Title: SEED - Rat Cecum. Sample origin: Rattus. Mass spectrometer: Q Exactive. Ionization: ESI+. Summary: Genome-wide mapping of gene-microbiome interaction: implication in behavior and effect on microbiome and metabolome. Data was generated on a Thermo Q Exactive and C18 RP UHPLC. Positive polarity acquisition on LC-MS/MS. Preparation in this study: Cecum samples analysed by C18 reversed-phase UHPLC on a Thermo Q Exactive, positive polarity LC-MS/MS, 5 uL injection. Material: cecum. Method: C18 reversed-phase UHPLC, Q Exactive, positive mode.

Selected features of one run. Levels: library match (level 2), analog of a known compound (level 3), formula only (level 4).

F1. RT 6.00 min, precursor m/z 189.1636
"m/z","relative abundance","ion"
"58.0787","46",""
"95.0853","234","C7H11+ loss of C7H10"
"105.0697","112","C8H9+ loss of C6H12"
"107.0851","79","C8H11+ loss of C6H10"
"108.9987","50",""
"119.0855","232","C9H11+ loss of C5H10"
"121.1007","77","C9H13+ loss of C5H8"
"133.1010","303","C10H13+ loss of C4H8"
"147.1164","313","C11H15+ loss of C3H6"
"149.0229","262",""
"161.1321","71","C12H17+ loss of C2H4"
"189.1634","1000","C14H21+ (precursor)"
Assignment: The ion is C14H21+.

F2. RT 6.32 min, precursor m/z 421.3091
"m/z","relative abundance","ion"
"95.0856","272","C7H11+"
"107.0853","106","C8H11+"
"109.1011","153","C8H13+"
"119.0856","306","C9H11+"
"145.1015","266","C11H13+"
"159.1169","112","C12H15+"
"161.1325","144","C12H17+"
"163.1488","145","C12H19+"
"171.1176","144","C13H15+"
"173.1330","332","C13H17+"
"175.1486","163","C13H19+"
"185.1324","143","C14H17+"
"187.1487","339","C14H19+"
"199.1483","289","C15H19+"
"201.1643","125","C15H21+"
"203.1797","108","C15H23+"
"219.1382","104","C14H19O2+"
"421.3078","1000","C29H41O2+ (precursor)"
Assignment: The ion is C29H41O2+.

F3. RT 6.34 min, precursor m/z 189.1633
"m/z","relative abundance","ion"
"76.9338","27",""
"81.0701","116","C6H9+"
"95.0854","238","C7H11+ loss of C7H10"
"105.0698","156","C8H9+ loss of C6H12"
"106.9048","31",""
"107.0854","54","C8H11+ loss of C6H10"
"109.1013","34","C8H13+ loss of C6H8"
"119.0853","345","C9H11+ loss of C5H10"
"121.1013","41","C9H13+ loss of C5H8"
"133.1010","460","C10H13+ loss of C4H8"
"147.0792","32",""
"147.1164","271","C11H15+ loss of C3H6"
"149.0234","120",""
"161.1324","54","C12H17+ loss of C2H4"
"163.1231","28",""
"175.1368","32",""
"189.1634","1000","C14H21+ (precursor)"
Assignment: The ion is C14H21+.

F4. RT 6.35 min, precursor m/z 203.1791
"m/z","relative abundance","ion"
"81.0701","62","C6H9+"
"93.0696","56","C7H9+"
"95.0852","306","C7H11+"
"105.0699","245","C8H9+ loss of C7H14"
"107.0857","205","C8H11+ loss of C7H12"
"109.1014","210","C8H13+ loss of C7H10"
"111.9684","92",""
"117.9915","36",""
"119.0857","257","C9H11+ loss of C6H12"
"121.1008","144","C9H13+ loss of C6H10"
"133.1012","365","C10H13+ loss of C5H10"
"147.1167","399","C11H15+ loss of C4H8"
"151.9467","48",""
"157.1017","49",""
"159.1173","166","C12H15+ loss of C3H8"
"161.1330","220","C12H17+ loss of C3H6"
"175.1483","63","C13H19+ loss of C2H4"
"203.1788","1000","C15H23+ (precursor)"
Assignment: The ion is C15H23+.

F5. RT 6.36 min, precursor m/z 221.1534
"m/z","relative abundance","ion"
"81.0701","54","C6H9+"
"90.9765","46",""
"95.0853","94","C7H11+"
"107.0852","120","C8H11+"
"113.9636","49",""
"119.0853","228","C9H11+"
"121.1011","85","C9H13+"
"133.1008","259","C10H13+ loss of C4H8O2"
"138.9589","178",""
"149.0960","51","C10H13O+ loss of C4H8O"
"156.9695","503",""
"159.1167","113","C12H15+ loss of C2H6O2"
"161.1322","1000","C12H17+ loss of C2H4O2"
"175.1478","264","C13H19+ loss of CH2O2"
"185.1321","106","C14H17+ loss of 2 H2O"
"193.1579","45","C13H21O+ loss of CO"
"203.1423","239","C14H19O+ loss of H2O"
"221.1522","826","C14H21O2+ (precursor)"
Assignment: The ion is C14H21O2+.

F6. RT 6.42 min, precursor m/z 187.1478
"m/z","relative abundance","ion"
"54.9953","64",""
"83.0858","105","C6H11+"
"88.0216","490",""
"120.9735","61",""
"122.9642","66",""
"131.0858","146","C10H11+ loss of C4H8"
"145.1011","498","C11H13+ loss of C3H6"
"159.1172","279","C12H15+ loss of C2H4"
"187.1475","1000","C14H19+ (precursor)"
Assignment: The ion is C14H19+.

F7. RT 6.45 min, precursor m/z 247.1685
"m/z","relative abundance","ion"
"70.9317","43",""
"81.0699","55","C6H9+"
"95.0851","192","C7H11+"
"105.0693","53","C8H9+"
"107.0853","136","C8H11+"
"119.0853","276","C9H11+"
"123.1425","48",""
"124.0866","93",""
"131.0857","71","C10H11+"
"139.0753","50","C8H11O2+"
"145.1010","383","C11H13+"
"159.1169","470","C12H15+ loss of C4H8O2"
"173.1326","211","C13H17+ loss of C3H6O2"
"201.1632","1000","C15H21+ loss of CH2O2"
"204.2238","57",""
"219.1729","87",""
"236.8242","50",""
"247.1687","661","C16H23O2+ (precursor)"
Assignment: The ion is C16H23O2+.
Candidates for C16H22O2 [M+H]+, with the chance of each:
C=C1CCCC2(C)CC3OC(=O)C4(CC4)C3CC12, p=19%
CC1=C2C3OC(=O)C(C)(C)C3CCC2(C)C=CC1, p=3%
something else, p=78%

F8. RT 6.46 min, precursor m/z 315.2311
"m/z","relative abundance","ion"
"67.0543","89","C5H7+"
"79.0542","120","C6H7+"
"81.0699","532","C6H9+"
"93.0697","227","C7H9+"
"95.0853","168","C7H11+"
"105.0698","135","C8H9+"
"107.0853","386","C8H11+"
"121.1009","106","C9H13+"
"145.1008","96","C11H13+"
"147.1171","131","C11H15+"
"149.1325","141","C11H17+"
"159.1169","89","C12H15+"
"161.1325","141","C12H17+"
"175.1476","106","C13H19+"
"185.1321","88","C14H17+"
"279.2091","89","C21H27+ loss of 2 H2O"
"297.2208","104","C21H29O+ loss of H2O"
"315.2311","1000","C21H31O2+ (precursor)"
Assignment: The ion is C21H31O2+.

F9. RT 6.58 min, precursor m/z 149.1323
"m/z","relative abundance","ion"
"55.0545","26","C4H7+ loss of C7H10"
"67.0544","102","C5H7+ loss of C6H10"
"69.0701","94","C5H9+ loss of C6H8"
"79.0542","155","C6H7+ loss of C5H10"
"81.0699","382","C6H9+ loss of C5H8"
"91.0541","64","C7H7+ loss of C4H10"
"93.0697","611","C7H9+ loss of C4H8"
"95.0854","69","C7H11+ loss of C4H6"
"107.0853","478","C8H11+ loss of C3H6"
"108.0887","26",""
"121.1010","253","C9H13+ loss of C2H4"
"149.1323","1000","C11H17+ (precursor)"
Assignment: The ion is C11H17+.

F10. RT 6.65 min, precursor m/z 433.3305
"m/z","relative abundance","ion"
"53.0576","47",""
"90.9945","57",""
"161.1323","526","C12H17+"
"255.2105","265","C19H27+"
"273.2207","1000","C19H29O+"
"274.2243","102",""
"328.1229","74",""
"393.9984","81",""
"404.3771","78",""
"415.3206","108","C27H43O3+ loss of H2O"
Assignment: The ion is C27H45O4+.

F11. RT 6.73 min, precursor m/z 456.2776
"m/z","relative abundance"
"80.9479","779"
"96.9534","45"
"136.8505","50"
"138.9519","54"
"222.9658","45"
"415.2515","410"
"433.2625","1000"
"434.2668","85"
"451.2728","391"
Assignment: No annotation.

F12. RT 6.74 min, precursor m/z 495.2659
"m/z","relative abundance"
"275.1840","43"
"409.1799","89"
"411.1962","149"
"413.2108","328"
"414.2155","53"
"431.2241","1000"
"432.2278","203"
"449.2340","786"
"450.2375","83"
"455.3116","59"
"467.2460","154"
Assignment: Not annotated.

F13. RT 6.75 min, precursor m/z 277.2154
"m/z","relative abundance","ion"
"67.0545","125","C5H7+"
"81.0700","354","C6H9+"
"93.0698","271","C7H9+"
"95.0852","362","C7H11+"
"99.0679","88",""
"107.0852","310","C8H11+"
"109.1011","351","C8H13+"
"119.0846","85","C9H11+"
"121.1009","336","C9H13+"
"133.1010","96","C10H13+"
"135.1165","505","C10H15+"
"147.1163","75","C11H15+"
"149.1324","309","C11H17+"
"161.1319","105","C12H17+"
"163.1478","350","C12H19+"
"217.1956","120","C16H25+ loss of C2H4O2"
"259.2065","72","C18H27O+ loss of H2O"
"277.2156","1000","C18H29O2+ (precursor)"
Assignment: The ion is C18H29O2+.

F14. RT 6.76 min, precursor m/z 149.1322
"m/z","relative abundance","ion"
"55.0547","41","C4H7+ loss of C7H10"
"65.0388","104","C5H5+ loss of C6H12"
"67.0546","104","C5H7+ loss of C6H10"
"69.0700","73","C5H9+ loss of C6H8"
"79.0543","138","C6H7+ loss of C5H10"
"81.0699","376","C6H9+ loss of C5H8"
"91.0542","53","C7H7+ loss of C4H10"
"93.0335","56",""
"93.0697","575","C7H9+ loss of C4H8"
"107.0853","484","C8H11+ loss of C3H6"
"108.0889","46",""
"121.0282","511",""
"121.1010","241","C9H13+ loss of C2H4"
"149.1322","1000","C11H17+ (precursor)"
Assignment: The ion is C11H17+. Possibly an in-source product of F13.

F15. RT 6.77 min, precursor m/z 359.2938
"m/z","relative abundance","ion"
"67.0545","221","C5H7+"
"81.0699","732","C6H9+"
"93.0697","313","C7H9+"
"95.0854","756","C7H11+"
"107.0853","484","C8H11+"
"109.1010","506","C8H13+"
"121.1009","694","C9H13+"
"123.1163","182","C9H15+"
"133.1006","159","C10H13+"
"135.1165","964","C10H15+"
"147.1165","207","C11H15+"
"149.1322","677","C11H17+"
"163.1479","343","C12H19+"
"177.1271","180","C12H17O+"
"181.1221","179","C11H17O2+"
"189.1636","162","C14H21+"
"195.1375","293","C12H19O2+"
"359.2939","1000","C24H39O2+ (precursor)"
Assignment: C24H40O3, seen as [M+H-H2O]+. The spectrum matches Lithocholic acid, CC(CCC(=O)O)C1CCC2C3CCC4CC(O)CCC4(C)C3CCC12C (MSI level 2).

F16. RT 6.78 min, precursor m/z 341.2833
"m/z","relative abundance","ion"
"81.0702","111","C6H9+"
"95.0857","147","C7H11+"
"109.1014","128","C8H13+"
"119.0855","53","C9H11+"
"133.1013","55","C10H13+"
"135.1170","145","C10H15+"
"145.1013","85","C11H13+"
"149.1329","124","C11H17+"
"159.1172","109","C12H15+"
"161.1330","116","C12H17+"
"175.1484","92","C13H19+"
"213.1647","144",""
"215.1795","50","C16H23+"
"227.1798","100","C17H23+"
"301.1404","137",""
"323.2726","772","C24H35+ loss of H2O"
"324.2751","48",""
"341.2831","1000","C24H37O+ (precursor)"
Assignment: The ion is C24H37O+. Likely class: Steroids and steroid derivatives.
Candidates, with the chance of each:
CC(CCC=O)C1CCC2C3CCC4CC(O)CCC4(C)C3=CCC12C as [M+H-H2O]+, p=4%
CC(=O)CCCC1CCC2C3CC=C4CC(O)CCC4(C)C3CCC12C as [M+H-H2O]+, p=3%
Lithocholic acid, CC(CCC(=O)O)C1CCC2C3CCC4CC(O)CCC4(C)C3CCC12C as [M+H-2H2O]+, p=3%
something else, p=90%

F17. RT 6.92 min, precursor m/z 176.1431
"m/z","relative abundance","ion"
"50.9394","23",""
"95.0854","38","C7H11+ loss of C5H7N"
"107.0854","28","C8H11+ loss of C4H7N"
"119.0857","29","C9H11+ loss of C3H7N"
"121.1012","40","C9H13+ loss of C3H5N"
"133.1007","28","C10H13+ loss of C2H5N"
"134.0966","200","C9H12N+ loss of C3H6"
"135.0439","40",""
"153.9373","27",""
"176.1429","1000","C12H18N+ (precursor)"
Assignment: The ion is C12H18N+.

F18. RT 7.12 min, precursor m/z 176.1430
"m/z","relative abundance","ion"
"81.0701","29","C6H9+ loss of C6H9N"
"93.0698","26","C7H9+ loss of C5H9N"
"105.0697","23","C8H9+ loss of C4H9N"
"107.0851","37","C8H11+ loss of C4H7N"
"121.1008","40","C9H13+ loss of C3H5N"
"134.0958","167","C9H12N+ loss of C3H6"
"135.0434","39",""
"135.0927","32",""
"158.0696","21",""
"176.1430","1000","C12H18N+ (precursor)"
Assignment: The ion is C12H18N+.

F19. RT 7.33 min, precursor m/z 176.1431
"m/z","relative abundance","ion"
"58.9852","15",""
"93.0692","25","C7H9+ loss of C5H9N"
"95.0853","25","C7H11+ loss of C5H7N"
"107.0854","29","C8H11+ loss of C4H7N"
"109.1004","20","C8H13+ loss of C4H5N"
"119.0852","25","C9H11+ loss of C3H7N"
"121.1008","92","C9H13+ loss of C3H5N"
"134.0960","267","C9H12N+ loss of C3H6"
"135.0659","23",""
"176.1429","1000","C12H18N+ (precursor)"
Assignment: The ion is C12H18N+.

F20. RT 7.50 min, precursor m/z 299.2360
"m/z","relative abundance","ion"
"79.0542","22","C6H7+"
"81.0698","134","C6H9+"
"93.0695","89","C7H9+"
"95.0852","94","C7H11+"
"107.0853","105","C8H11+"
"109.8520","18",""
"119.0847","20","C9H11+"
"121.1007","18","C9H13+"
"133.1006","24","C10H13+"
"135.1166","28","C10H15+"
"147.1166","33","C11H15+"
"149.1319","34","C11H17+"
"161.1322","86","C12H17+"
"246.8870","23",""
"260.7516","22",""
"281.0302","21",""
"281.2259","93","C21H29+ loss of H2O"
"299.2357","1000","C21H31O+ (precursor)"
Assignment: The ion is C21H31O+.

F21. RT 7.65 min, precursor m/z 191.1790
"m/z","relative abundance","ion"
"55.0547","35","C4H7+"
"67.0545","27","C5H7+"
"69.0700","135","C5H9+"
"81.0699","92","C6H9+"
"83.0855","76","C6H11+"
"93.0697","190","C7H9+ loss of C7H14"
"95.0853","464","C7H11+ loss of C7H12"
"97.1008","35","C7H13+ loss of C7H10"
"107.0852","308","C8H11+ loss of C6H12"
"109.1011","243","C8H13+ loss of C6H10"
"121.1009","552","C9H13+ loss of C5H10"
"123.1164","32","C9H15+ loss of C5H8"
"135.1165","528","C10H15+ loss of C4H8"
"148.1118","288",""
"149.1327","125","C11H17+ loss of C3H6"
"174.1280","36",""
"191.1788","1000","C14H23+ (precursor)"
Assignment: The ion is C14H23+.

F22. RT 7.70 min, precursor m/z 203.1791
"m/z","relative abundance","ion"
"57.9217","53",""
"70.9421","67",""
"93.0700","75","C7H9+"
"95.0851","111","C7H11+"
"105.0698","95","C8H9+ loss of C7H14"
"107.0850","91","C8H11+ loss of C7H12"
"109.1010","149","C8H13+ loss of C7H10"
"111.9680","428",""
"112.9666","385",""
"119.0855","334","C9H11+ loss of C6H12"
"133.1002","443","C10H13+ loss of C5H10"
"147.1165","358","C11H15+ loss of C4H8"
"161.1322","132","C12H17+ loss of C3H6"
"165.2136","59",""
"175.1476","66","C13H19+ loss of C2H4"
"203.1791","1000","C15H23+ (precursor)"
Assignment: The ion is C15H23+.

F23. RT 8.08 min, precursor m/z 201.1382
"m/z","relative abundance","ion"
"102.8948","11",""
"106.9848","11",""
"119.9569","14",""
"145.1012","56","C11H13+ loss of C2H4N2"
"152.0174","14",""
"159.1168","51","C12H15+ loss of CH2N2"
"172.0989","16","C11H12N2+•"
"173.1315","14",""
"201.1384","1000","C13H17N2+ (precursor)"
Assignment: Best ion formula, uncertain: C13H17N2+.

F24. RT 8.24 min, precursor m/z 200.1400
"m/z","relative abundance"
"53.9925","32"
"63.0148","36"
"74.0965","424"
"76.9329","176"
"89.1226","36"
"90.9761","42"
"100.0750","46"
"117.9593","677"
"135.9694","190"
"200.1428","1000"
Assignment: Unknown.

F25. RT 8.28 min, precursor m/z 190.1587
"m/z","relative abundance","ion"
"108.0556","15",""
"121.0275","13",""
"148.0867","33",""
"148.1116","176","C10H14N+ loss of C3H6"
"149.0233","130",""
"149.0709","14",""
"149.0817","23",""
"173.0819","15",""
"174.1271","22","C12H16N+ loss of CH4"
"190.1586","1000","C13H20N+ (precursor)"
Assignment: The ion is C13H20N+.
Candidates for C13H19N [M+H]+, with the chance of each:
3,3-dimethyl-6-propan-2-yl-1,2-dihydroindole, CC(C)c1ccc2c(c1)NCC2(C)C, p=4%
2-methyl-8-propan-2-yl-1,2,3,4-tetrahydroquinoline, CC1CCc2cccc(C(C)C)c2N1, p=4%
3,3-dimethyl-7-propan-2-yl-1,2-dihydroindole, CC(C)c1cccc2c1NCC2(C)C, p=4%
something else, p=88%

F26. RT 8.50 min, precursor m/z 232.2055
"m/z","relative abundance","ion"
"65.9772","52",""
"83.9989","54",""
"148.1123","81","C10H14N+ loss of C6H12"
"162.1277","94","C11H16N+ loss of C5H10"
"162.9218","70",""
"174.1278","114","C12H16N+ loss of C4H10"
"232.2059","1000","C16H26N+ (precursor)"
Assignment: The ion is C16H26N+.

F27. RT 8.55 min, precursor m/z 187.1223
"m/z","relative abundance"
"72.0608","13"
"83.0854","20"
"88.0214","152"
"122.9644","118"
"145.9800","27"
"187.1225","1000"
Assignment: No confident match or formula.

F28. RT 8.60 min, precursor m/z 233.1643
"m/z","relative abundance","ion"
"50.9363","53",""
"109.0749","71","C6H9N2+"
"118.1025","64",""
"148.0845","116",""
"148.1121","151","C10H14N+ loss of C4H7NO"
"174.1281","115","C12H16N+ loss of C2H5NO"
"190.1587","137","C13H20N+ loss of HNCO"
"233.1648","1000","C14H21N2O+ (precursor)"
Assignment: The ion is C14H21N2O+.

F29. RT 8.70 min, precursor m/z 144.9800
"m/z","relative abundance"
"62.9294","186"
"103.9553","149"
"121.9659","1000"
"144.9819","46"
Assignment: No confident match or formula.
